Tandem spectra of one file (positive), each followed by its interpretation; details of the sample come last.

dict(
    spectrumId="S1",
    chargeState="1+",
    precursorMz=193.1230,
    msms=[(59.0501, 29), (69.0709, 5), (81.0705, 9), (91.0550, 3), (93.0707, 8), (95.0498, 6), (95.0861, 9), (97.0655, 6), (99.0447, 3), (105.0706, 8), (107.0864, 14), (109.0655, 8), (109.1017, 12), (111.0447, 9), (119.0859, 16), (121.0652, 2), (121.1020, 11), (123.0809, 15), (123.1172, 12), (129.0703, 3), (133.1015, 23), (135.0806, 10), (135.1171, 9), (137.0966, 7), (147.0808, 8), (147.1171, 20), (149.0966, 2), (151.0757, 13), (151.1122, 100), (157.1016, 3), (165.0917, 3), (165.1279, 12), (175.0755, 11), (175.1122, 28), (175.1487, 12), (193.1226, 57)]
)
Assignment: Fragments: 151.1122 C10H15O+, 59.0501 C3H7O+. The ion is C12H17O2+. Estimated probability 1.00. Retention 12.2 min.

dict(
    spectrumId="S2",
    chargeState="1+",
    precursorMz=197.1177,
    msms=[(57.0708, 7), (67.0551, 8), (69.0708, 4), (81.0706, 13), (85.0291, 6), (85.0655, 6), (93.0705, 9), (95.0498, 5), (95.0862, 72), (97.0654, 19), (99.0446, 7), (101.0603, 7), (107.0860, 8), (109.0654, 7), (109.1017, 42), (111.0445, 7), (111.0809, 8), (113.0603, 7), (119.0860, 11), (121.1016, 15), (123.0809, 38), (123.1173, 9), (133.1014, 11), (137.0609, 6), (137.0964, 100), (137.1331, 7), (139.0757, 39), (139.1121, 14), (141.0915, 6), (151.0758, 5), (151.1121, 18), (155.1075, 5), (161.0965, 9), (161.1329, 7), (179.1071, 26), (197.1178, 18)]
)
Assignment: Assigned ions: 137.0964 C9H13O+, 95.0862 C7H11+. The ion is C11H17O3+. Estimated probability 1.00. Retention 12.3 min.

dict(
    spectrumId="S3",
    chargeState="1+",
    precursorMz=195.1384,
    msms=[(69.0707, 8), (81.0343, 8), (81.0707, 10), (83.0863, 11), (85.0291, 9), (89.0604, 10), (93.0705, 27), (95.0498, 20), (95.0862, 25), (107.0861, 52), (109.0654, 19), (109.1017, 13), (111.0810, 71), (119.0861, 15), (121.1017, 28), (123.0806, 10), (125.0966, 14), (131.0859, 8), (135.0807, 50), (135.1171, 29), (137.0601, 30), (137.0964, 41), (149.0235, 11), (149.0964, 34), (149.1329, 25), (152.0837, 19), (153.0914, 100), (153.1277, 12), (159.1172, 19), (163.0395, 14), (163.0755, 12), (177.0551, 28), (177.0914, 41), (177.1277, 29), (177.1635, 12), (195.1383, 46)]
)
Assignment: Peaks explained: 153.0914 C9H13O2+, 111.0810 C7H11O+, 107.0861 C8H11+. The ion is C12H19O2+. Estimated probability 1.00. Retention 12.3 min.

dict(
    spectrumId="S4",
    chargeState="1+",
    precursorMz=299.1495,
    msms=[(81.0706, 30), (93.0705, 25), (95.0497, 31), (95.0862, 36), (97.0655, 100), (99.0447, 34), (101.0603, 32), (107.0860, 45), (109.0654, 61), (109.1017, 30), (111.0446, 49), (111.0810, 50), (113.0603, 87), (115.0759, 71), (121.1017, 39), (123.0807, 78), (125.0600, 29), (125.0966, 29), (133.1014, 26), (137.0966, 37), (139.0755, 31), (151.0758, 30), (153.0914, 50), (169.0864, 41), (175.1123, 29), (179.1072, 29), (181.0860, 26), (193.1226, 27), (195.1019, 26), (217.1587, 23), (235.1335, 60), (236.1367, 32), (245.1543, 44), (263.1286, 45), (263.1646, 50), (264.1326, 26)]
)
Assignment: Fragment formulas: 115.0759 C6H11O2+, 113.0603 C6H9O2+, 109.0654 C7H9O+, 97.0655 C6H9O+. Ion C15H23O6+, likely [M+H]+ of C15H22O6; structure open. Estimated probability 0.91. Retention 12.3 min.

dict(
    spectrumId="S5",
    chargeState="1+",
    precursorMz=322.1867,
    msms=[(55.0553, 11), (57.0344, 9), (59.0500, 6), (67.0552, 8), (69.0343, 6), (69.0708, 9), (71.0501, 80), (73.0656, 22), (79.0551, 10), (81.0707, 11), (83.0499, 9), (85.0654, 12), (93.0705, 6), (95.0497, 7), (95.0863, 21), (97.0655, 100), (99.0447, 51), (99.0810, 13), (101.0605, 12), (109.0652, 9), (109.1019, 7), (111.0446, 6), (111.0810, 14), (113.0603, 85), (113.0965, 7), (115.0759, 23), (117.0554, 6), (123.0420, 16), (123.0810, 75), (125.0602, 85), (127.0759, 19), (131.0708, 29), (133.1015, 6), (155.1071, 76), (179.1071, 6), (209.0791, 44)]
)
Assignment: Peaks explained: 125.0602 C7H9O2+, 113.0603 C6H9O2+, 97.0655 C6H9O+, 71.0501 C4H7O+. Ion C14H28NO7+, likely [M+NH4]+ of C14H24O7; structure open. Estimated probability 0.93. Retention 12.3 min.

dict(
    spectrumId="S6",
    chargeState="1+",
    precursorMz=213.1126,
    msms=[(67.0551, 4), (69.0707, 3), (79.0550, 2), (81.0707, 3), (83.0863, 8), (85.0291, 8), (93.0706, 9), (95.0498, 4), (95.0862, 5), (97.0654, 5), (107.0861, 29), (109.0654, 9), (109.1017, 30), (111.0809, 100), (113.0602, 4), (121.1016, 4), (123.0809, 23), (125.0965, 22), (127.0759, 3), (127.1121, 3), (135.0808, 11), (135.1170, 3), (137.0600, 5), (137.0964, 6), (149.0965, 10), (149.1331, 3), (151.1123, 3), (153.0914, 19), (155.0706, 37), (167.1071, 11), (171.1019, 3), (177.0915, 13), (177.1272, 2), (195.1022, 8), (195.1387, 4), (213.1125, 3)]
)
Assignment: Main product ions: 155.0706 C8H11O3+, 111.0809 C7H11O+. Ion C11H17O4+, likely [M+H]+ of C11H16O4; structure open. Estimated probability 0.86. Retention 12.3 min.

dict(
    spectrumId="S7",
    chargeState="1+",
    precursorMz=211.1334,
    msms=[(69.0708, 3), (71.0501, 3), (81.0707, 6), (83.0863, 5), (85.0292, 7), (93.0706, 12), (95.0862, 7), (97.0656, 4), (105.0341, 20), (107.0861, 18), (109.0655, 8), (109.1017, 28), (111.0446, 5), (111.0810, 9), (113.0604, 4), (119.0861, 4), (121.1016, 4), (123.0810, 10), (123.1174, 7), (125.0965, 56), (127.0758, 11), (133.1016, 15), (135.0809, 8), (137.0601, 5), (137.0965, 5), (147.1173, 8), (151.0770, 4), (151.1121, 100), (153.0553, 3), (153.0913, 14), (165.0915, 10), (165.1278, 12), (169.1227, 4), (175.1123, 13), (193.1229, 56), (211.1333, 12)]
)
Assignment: Level 3: related to the [M+H-H2O]+ ion of 2-(6-hydroxy-6-methyloctyl)-2H-furan-5-one, CCC(C)(O)CCCCCC1C=CC(=O)O1, with +O -CH2 (+1.9793 Da). 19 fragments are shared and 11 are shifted. That gives C12H19O3+. The formula is firmer than the structure. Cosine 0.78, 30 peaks. Retention 12.3 min.

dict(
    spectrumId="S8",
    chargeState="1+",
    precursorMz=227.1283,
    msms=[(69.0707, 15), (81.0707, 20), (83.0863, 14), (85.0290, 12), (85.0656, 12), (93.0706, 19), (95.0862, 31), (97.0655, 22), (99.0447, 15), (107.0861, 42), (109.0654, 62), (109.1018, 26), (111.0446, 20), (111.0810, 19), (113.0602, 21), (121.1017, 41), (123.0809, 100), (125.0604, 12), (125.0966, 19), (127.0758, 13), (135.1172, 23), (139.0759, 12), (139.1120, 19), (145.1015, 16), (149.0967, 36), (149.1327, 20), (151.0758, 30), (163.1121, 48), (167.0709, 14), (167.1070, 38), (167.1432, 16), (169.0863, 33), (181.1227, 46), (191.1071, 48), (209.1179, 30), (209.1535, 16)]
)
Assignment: Peaks explained: 191.1071 C12H15O2+, 163.1121 C11H15O+, 109.0654 C7H9O+. Ion C12H19O4+, likely [M+H]+ of C12H18O4; structure open. Estimated probability 0.82. Retention 12.3 min.

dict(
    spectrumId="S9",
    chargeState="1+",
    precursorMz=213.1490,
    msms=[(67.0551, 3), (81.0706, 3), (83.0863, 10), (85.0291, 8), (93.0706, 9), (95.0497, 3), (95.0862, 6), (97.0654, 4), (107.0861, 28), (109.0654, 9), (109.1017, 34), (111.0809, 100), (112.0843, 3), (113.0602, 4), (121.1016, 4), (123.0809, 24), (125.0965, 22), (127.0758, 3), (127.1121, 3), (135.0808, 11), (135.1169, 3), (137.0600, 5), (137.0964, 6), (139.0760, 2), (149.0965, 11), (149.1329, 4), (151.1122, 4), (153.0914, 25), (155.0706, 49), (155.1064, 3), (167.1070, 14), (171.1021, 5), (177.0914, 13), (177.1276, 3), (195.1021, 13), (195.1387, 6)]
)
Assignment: Main product ions: 155.0706 C8H11O3+, 111.0809 C7H11O+, 109.1017 C8H13+, 107.0861 C8H11+. The ion is C12H21O3+. Estimated probability 1.00. Retention 12.3 min.

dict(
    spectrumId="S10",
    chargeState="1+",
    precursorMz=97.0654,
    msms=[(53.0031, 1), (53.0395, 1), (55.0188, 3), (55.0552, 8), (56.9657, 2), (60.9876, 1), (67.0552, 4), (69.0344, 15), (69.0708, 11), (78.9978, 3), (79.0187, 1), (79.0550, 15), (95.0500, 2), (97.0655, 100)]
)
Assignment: Assigned ions: 79.0550 C6H7+, 69.0344 C4H5O+. The ion is C6H9O+. Estimated probability 1.00. Co-elutes with S4, which gives this ion as a fragment: possibly formed in the source. Retention 12.3 min.

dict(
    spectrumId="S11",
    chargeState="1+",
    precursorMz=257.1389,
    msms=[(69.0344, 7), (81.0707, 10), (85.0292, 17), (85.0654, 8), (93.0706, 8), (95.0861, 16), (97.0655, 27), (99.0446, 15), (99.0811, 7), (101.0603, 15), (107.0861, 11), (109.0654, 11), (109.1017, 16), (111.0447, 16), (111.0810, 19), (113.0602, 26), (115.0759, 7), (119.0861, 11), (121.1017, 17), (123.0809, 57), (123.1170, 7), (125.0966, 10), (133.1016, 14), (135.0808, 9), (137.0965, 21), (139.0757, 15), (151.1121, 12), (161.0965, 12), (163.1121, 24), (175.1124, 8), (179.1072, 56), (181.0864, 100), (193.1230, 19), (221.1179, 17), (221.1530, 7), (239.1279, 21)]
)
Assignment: Fragment formulas: 181.0864 C10H13O3+, 179.1072 C11H15O2+. Ion C13H21O5+, likely [M+H]+ of C13H20O5; structure open. Estimated probability 0.82. Retention 12.3 min.

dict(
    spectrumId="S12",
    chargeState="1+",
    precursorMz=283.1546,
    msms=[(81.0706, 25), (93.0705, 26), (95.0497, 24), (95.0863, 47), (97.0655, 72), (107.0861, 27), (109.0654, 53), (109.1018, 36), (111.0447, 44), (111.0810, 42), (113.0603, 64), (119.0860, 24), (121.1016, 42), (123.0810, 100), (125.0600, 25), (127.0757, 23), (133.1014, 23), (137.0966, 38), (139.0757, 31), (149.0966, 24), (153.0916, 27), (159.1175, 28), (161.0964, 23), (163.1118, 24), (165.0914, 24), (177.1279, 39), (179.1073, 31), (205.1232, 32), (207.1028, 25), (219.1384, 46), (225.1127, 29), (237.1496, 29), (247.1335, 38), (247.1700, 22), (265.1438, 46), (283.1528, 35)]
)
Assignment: Main product ions: 265.1438 C15H21O4+, 219.1384 C14H19O2+, 113.0603 C6H9O2+, 109.0654 C7H9O+, 97.0655 C6H9O+, 95.0863 C7H11+. The ion is C15H23O5+. Estimated probability 1.00. Retention 12.3 min.

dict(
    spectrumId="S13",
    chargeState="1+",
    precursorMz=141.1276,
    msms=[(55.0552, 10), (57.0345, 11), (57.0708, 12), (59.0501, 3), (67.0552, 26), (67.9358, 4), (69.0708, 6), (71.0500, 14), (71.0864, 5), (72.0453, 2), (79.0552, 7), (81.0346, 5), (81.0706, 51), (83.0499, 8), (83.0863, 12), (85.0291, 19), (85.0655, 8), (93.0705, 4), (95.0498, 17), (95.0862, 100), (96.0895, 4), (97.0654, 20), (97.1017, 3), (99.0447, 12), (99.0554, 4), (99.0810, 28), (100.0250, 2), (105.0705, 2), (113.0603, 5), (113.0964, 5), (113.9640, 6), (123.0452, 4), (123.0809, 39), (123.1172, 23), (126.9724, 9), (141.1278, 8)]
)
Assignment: Main product ions: 99.0810 C6H11O+, 95.0862 C7H11+, 81.0706 C6H9+, 67.0552 C5H7+. Ion C9H17O+, likely [M+H]+ of C9H16O; structure open. Estimated probability 0.97. Retention 12.3 min.

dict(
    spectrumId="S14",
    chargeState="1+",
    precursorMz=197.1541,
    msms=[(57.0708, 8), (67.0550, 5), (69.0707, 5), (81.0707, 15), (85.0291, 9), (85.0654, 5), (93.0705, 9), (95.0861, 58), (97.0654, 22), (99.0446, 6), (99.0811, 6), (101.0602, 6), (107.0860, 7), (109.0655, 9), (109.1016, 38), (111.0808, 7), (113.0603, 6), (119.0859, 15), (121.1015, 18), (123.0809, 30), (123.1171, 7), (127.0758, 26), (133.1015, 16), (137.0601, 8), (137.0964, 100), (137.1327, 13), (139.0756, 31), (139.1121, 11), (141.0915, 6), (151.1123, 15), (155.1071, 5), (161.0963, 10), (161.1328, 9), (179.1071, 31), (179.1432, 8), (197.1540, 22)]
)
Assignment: Assigned ions: 137.0964 C9H13O+, 109.1016 C8H13+, 95.0861 C7H11+. The ion is C12H21O2+. Estimated probability 1.00. Retention 12.3 min.

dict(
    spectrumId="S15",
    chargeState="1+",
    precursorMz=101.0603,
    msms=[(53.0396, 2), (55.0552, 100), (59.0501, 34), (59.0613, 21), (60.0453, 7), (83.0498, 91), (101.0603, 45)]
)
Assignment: Fragment formulas: 83.0498 C5H7O+, 55.0552 C4H7+. The ion is C5H9O2+. Likely class: Lactones. Estimated probability 1.00. Possibly an in-source product of S11. Retention 12.3 min.

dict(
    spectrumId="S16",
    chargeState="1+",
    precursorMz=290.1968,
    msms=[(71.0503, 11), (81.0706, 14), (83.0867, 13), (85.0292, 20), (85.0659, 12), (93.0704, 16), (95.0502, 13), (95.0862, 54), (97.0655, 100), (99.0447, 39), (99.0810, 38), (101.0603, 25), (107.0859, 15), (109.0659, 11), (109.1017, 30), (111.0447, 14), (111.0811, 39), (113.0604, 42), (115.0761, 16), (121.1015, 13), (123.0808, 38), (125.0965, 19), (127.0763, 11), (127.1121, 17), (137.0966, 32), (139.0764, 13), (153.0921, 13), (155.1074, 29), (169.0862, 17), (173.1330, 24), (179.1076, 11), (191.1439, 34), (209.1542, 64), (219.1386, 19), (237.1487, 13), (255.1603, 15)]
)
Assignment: Assigned ions: 209.1542 C13H21O2+, 113.0604 C6H9O2+, 97.0655 C6H9O+, 95.0862 C7H11+. Ion C14H28NO5+, likely [M+NH4]+ of C14H24O5; structure open. Estimated probability 0.92. Retention 12.3 min.

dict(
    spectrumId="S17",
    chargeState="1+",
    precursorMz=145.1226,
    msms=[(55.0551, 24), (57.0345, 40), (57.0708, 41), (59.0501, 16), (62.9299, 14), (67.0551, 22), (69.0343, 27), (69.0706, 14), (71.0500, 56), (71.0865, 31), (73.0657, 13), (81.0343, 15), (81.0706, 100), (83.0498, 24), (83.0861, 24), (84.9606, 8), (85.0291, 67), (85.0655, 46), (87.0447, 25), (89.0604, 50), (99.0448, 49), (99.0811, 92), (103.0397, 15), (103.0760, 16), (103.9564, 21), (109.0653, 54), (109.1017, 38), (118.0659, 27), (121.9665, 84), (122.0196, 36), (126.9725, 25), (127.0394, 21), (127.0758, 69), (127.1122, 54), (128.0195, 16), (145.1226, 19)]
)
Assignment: Fragment formulas: 99.0811 C6H11O+, 81.0706 C6H9+. Ion C8H17O2+, likely [M+H]+ of C8H16O2; structure open. Estimated probability 0.96. Retention 12.3 min.
Candidates for C8H16O2 [M+H]+, with the chance of each: 5-Hydroxy-4-octanone, CCCC(=O)C(O)CCC (0.06); oct-5-ene-1,4-diol, CCC=CC(O)CCCO (0.06); 6-methylhept-6-ene-1,5-diol, C=C(C)C(O)CCCCO (0.05); 6-methylhept-3-ene-2,5-diol, CC(O)C=CC(O)C(C)C (0.04); other (0.79)

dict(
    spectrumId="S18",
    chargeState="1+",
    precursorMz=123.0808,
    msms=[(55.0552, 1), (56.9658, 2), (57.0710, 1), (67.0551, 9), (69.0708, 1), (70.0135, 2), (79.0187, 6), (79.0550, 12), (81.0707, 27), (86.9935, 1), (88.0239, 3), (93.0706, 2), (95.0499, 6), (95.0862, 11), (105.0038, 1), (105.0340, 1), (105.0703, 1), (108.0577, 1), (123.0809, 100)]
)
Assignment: Fragment formulas: 81.0707 C6H9+, 79.0550 C6H7+. The ion is C8H11O+. Estimated probability 1.00. Retention 12.3 min.

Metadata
Source given for the study: C57BL/6
MS platform: Q-Exactive
Study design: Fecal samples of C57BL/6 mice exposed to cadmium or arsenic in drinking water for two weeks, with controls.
Method: nanoLC Q-Exactive positive DDA
Study: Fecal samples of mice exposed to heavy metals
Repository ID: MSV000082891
